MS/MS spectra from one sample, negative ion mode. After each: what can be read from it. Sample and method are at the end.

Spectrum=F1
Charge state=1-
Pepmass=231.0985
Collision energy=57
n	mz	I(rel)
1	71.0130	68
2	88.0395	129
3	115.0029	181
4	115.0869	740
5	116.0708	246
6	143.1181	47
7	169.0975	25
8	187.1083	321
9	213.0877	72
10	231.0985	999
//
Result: Ion formula C9H15N2O5-; adduct and structure open. Class: Carboxylic acids and derivatives. Confidence 1.00. Retention 2.7 min.
Assigned peaks: 231.0985 C9H15N2O5- (precursor) | 213.0877 C9H13N2O4- (H2O lost) | 187.1083 C8H15N2O3- (CO2 lost) | 143.1181 C7H15N2O- (C2O4 lost) | 116.0708 C5H10NO2- | 115.0869 C5H11N2O- | 115.0029 C4H3O4- | 88.0395 C3H6NO2- | 71.0130 C3H3O2-

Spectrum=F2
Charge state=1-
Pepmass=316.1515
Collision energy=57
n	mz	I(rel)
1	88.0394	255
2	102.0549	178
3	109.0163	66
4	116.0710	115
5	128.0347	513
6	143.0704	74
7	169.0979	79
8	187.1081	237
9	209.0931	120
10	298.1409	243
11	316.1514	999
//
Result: Ion formula C13H22N3O6-; adduct and structure open. Confidence 1.00. Retention 2.7 min.
Assigned peaks: 316.1514 C13H22N3O6- (precursor) | 298.1409 C13H20N3O5- (H2O lost) | 209.0931 C10H13N2O3- | 187.1081 C8H15N2O3- | 169.0979 C8H13N2O2- | 143.0704 C7H11O3- | 128.0347 C5H6NO3- | 116.0710 C5H10NO2- | 102.0549 C4H8NO2- | 88.0394 C3H6NO2-

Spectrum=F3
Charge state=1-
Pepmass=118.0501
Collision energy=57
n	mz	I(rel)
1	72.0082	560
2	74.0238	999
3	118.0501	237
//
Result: threonine, CC(O)C(N)C(=O)O; C4H9NO3, [M-H]-. No standard was run. Confidence 0.93. Retention 2.7 min.
Chance of each structure for C4H9NO3 [M-H]-: threonine, CC(O)C(N)C(=O)O: 0.93 | none of these: 0.07
Assigned peaks: 118.0501 C4H8NO3- (precursor) | 74.0238 C2H4NO2- glycinate | 72.0082 C2H2NO2- (C2H6O lost)

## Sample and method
Instrument: Thermo Q Exactive HF hybrid Orbitrap
Material: bacterial growth medium
Treatment: Piroxicam
Medium: Brain Heart Infusion
Dose: 20 µM
Run type: medium control
Dataset: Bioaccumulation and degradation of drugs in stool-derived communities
